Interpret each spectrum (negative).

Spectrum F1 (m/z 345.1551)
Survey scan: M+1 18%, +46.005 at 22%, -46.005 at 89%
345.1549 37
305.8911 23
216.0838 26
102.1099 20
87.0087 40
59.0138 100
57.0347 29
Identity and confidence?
Ion formula C16H25O8-; adduct and structure open. Confidence 0.97. Retention time: 27.3 min. Energy setting: 30.
Peaks: 345.1549: C16H25O8- precursor; 87.0087: C3H3O3-; 59.0138: C2H3O2-; 57.0347: C3H5O-

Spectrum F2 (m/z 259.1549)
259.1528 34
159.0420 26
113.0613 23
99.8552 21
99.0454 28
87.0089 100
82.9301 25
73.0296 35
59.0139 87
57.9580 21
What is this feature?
Ion formula C13H23O5-; adduct and structure open. Confidence 0.99. Retention time: 27.2 min. Energy setting: 30.
Peaks: 259.1528: C13H23O5- precursor; 113.0613: C6H9O2-; 99.0454: C5H7O2-; 87.0089: C3H3O3-; 73.0296: C3H5O2-; 59.0139: C2H3O2-

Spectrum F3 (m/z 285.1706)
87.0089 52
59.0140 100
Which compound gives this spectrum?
Ion formula C15H25O5-; adduct and structure open. Confidence 0.93. Retention time: 27.3 min. Energy setting: 30.
Peaks: 87.0089: C3H3O3-; 59.0140: C2H3O2-

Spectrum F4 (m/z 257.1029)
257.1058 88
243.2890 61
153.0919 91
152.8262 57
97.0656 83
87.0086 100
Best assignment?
Ion formula C12H17O6-; adduct and structure open. Confidence 0.97. Retention time: 27.2 min. Energy setting: 30.
Peaks: 257.1058: C12H17O6- precursor; 153.0919: C9H13O2-; 97.0656: C6H9O-; 87.0086: C3H3O3-

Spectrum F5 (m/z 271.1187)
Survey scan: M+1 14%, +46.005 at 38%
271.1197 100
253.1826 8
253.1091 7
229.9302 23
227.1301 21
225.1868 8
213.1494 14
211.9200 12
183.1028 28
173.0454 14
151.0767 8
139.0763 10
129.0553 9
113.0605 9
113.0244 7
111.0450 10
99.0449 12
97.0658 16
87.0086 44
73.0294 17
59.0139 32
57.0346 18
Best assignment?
Ion formula C13H19O6-; adduct and structure open. Confidence 0.98. Retention time: 27.3 min. Energy setting: 30.
Peaks: 271.1197: C13H19O6- precursor; 253.1091: C13H17O5- loss of H2O; 183.1028: C10H15O3- loss of C3H4O3; 173.0454: C7H9O5- loss of C6H10O; 151.0767: C9H11O2-; 139.0763: C8H11O2-; 129.0553: C6H9O3-; 113.0605: C6H9O2-; 113.0244: C5H5O3-; 111.0450: C6H7O2-; 99.0449: C5H7O2-; 97.0658: C6H9O-; 87.0086: C3H3O3-; 73.0294: C3H5O2-; 59.0139: C2H3O2-; 57.0346: C3H5O-

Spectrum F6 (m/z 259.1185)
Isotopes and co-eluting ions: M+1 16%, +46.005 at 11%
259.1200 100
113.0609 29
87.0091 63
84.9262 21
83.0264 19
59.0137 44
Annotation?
Ion formula C12H19O6-; adduct and structure open. Confidence 0.97. Retention time: 27.3 min. Energy setting: 30.
Structure candidates for C12H20O6 [M-H]-, most likely first: 8-[(2S,4S)-2,4-dihydroxy-3-oxooxolan-2-yl]octanoic acid, O=C(O)CCCCCCCC1(O)OCC(O)C1=O: 0.09; CCCC=CC(=O)OC(CO)C1OCC(O)C1O: 0.05; O=CC=CCCCOC1OC(CO)C(O)CC1O: 0.05; not listed: 0.81
Peaks: 259.1200: C12H19O6- precursor; 113.0609: C6H9O2-; 87.0091: C3H3O3-; 59.0137: C2H3O2-

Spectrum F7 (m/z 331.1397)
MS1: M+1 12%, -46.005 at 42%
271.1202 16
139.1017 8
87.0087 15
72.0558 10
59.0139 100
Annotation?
Ion formula C15H23O8-; adduct and structure open. Confidence 0.99. Retention time: 27.3 min. Energy setting: 30.
Peaks: 87.0087: C3H3O3-; 59.0139: C2H3O2-

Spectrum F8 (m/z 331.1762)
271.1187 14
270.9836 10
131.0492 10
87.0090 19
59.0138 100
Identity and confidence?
Ion formula C16H27O7-; adduct and structure open. Confidence 0.98. Retention time: 27.3 min. Energy setting: 30.
Peaks: 271.1187: C13H19O6- loss of C3H8O; 87.0090: C3H3O3-; 59.0138: C2H3O2-

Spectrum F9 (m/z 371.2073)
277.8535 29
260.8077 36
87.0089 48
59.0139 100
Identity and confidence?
Ion formula C19H31O7-; adduct and structure open. Confidence 0.92. Retention time: 27.2 min. Energy setting: 30.
Peaks: 87.0089: C3H3O3-; 59.0139: C2H3O2-

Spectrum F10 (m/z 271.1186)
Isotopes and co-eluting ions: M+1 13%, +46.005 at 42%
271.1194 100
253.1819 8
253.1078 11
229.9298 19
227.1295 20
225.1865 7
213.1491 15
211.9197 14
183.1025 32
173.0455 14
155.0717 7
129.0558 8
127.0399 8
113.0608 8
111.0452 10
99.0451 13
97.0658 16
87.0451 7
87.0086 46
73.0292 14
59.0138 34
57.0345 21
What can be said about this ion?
Ion formula probably C13H19O6-. Confidence 0.78. Retention time: 27.2 min. Energy setting: 30.
Peaks: 271.1194: C13H19O6- precursor; 253.1078: C13H17O5- loss of H2O; 227.1295: C12H19O4- loss of CO2; 183.1025: C10H15O3- loss of C3H4O3; 173.0455: C7H9O5- loss of C6H10O; 155.0717: C8H11O3-; 129.0558: C6H9O3-; 127.0399: C6H7O3-; 113.0608: C6H9O2-; 111.0452: C6H7O2-; 99.0451: C5H7O2-; 97.0658: C6H9O-; 87.0451: C4H7O2-; 87.0086: C3H3O3-; 73.0292: C3H5O2-; 59.0138: C2H3O2-; 57.0345: C3H5O-

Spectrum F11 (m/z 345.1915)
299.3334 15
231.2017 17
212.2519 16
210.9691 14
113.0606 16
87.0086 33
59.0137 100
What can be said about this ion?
Ion formula C17H29O7-; adduct and structure open. Confidence 0.97. Retention time: 27.3 min. Energy setting: 30.
Peaks: 113.0606: C6H9O2-; 87.0086: C3H3O3-; 59.0137: C2H3O2-

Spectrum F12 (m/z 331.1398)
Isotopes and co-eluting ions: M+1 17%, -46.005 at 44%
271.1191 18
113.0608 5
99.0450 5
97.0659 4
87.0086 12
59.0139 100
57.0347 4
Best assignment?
Ion formula C15H23O8-; adduct and structure open. Confidence 1.00. Retention time: 27.2 min. Energy setting: 30.
Peaks: 271.1191: C13H19O6- loss of C2H4O2; 113.0608: C6H9O2-; 99.0450: C5H7O2-; 97.0659: C6H9O-; 87.0086: C3H3O3-; 59.0139: C2H3O2-; 57.0347: C3H5O-

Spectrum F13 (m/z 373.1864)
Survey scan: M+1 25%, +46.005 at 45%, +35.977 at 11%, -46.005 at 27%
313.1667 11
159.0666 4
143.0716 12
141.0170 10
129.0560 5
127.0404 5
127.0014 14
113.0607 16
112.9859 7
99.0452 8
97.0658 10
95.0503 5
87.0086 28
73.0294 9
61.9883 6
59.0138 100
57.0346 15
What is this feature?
Ion formula C18H29O8-; adduct and structure open. Confidence 1.00. Retention time: 27.2 min. Energy setting: 30.
Peaks: 159.0666: C7H11O4-; 143.0716: C7H11O3-; 129.0560: C6H9O3-; 127.0404: C6H7O3-; 113.0607: C6H9O2-; 99.0452: C5H7O2-; 97.0658: C6H9O-; 95.0503: C6H7O-; 87.0086: C3H3O3-; 73.0294: C3H5O2-; 59.0138: C2H3O2-; 57.0346: C3H5O-

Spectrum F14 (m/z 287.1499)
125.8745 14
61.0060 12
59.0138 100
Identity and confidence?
Ion formula C14H23O6-; adduct and structure open. Confidence 0.91. Retention time: 27.2 min. Energy setting: 30.
Peaks: 59.0138: C2H3O2-

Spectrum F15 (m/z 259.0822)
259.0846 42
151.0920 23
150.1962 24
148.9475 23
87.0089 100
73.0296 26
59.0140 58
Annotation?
Ion formula C11H15O7-; adduct and structure open. Confidence 0.99. Retention time: 27.2 min. Energy setting: 30.
Peaks: 259.0846: C11H15O7- precursor; 87.0089: C3H3O3-; 73.0296: C3H5O2-; 59.0140: C2H3O2-

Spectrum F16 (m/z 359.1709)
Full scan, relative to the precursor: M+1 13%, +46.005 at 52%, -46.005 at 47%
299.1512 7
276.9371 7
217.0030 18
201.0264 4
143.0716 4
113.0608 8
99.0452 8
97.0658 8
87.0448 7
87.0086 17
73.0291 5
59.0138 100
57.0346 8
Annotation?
Ion formula C17H27O8-; adduct and structure open. Confidence 0.99. Retention time: 27.3 min. Energy setting: 30.
Peaks: 143.0716: C7H11O3-; 113.0608: C6H9O2-; 99.0452: C5H7O2-; 97.0658: C6H9O-; 87.0448: C4H7O2-; 87.0086: C3H3O3-; 73.0291: C3H5O2-; 59.0138: C2H3O2-; 57.0346: C3H5O-

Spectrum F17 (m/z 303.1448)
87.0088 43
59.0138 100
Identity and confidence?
Ion formula C14H23O7-; adduct and structure open. Confidence 0.98. Retention time: 27.3 min. Energy setting: 30.
Peaks: 87.0088: C3H3O3-; 59.0138: C2H3O2-

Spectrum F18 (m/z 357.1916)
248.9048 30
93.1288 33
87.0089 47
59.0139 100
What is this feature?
Ion formula C18H29O7-; adduct and structure open. Confidence 0.93. Retention time: 27.3 min. Energy setting: 30.
Peaks: 87.0089: C3H3O3-; 59.0139: C2H3O2-

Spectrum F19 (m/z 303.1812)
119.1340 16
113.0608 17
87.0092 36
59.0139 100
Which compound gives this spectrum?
Ion formula C15H27O6-; adduct and structure open. Confidence 0.98. Retention time: 27.3 min. Energy setting: 30.
Peaks: 113.0608: C6H9O2-; 87.0092: C3H3O3-; 59.0139: C2H3O2-

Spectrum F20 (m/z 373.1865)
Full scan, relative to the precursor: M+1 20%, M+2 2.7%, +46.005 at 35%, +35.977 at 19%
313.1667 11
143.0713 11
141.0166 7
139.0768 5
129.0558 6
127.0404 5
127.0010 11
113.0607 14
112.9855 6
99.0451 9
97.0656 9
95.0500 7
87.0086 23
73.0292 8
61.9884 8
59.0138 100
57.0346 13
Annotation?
Ion formula C18H29O8-; adduct and structure open. Confidence 1.00. Retention time: 27.3 min. Energy setting: 30.
Peaks: 143.0713: C7H11O3-; 139.0768: C8H11O2-; 129.0558: C6H9O3-; 127.0404: C6H7O3-; 113.0607: C6H9O2-; 99.0451: C5H7O2-; 97.0656: C6H9O-; 95.0500: C6H7O-; 87.0086: C3H3O3-; 73.0292: C3H5O2-; 59.0138: C2H3O2-; 57.0346: C3H5O-

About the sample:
Organism or sample type: Caenorhabditis elegans
MS platform: Thermo Orbitrap ID-X Tribrid
Method: negative mode lipidomics, C18
Genotype: wild type
Medium: NGM plates with OP50, 51 mM NaCl
Time: day 1 adult
Material: whole worms (day 1 adults)
Run details: sample source: C.Elegans tissue
Dataset: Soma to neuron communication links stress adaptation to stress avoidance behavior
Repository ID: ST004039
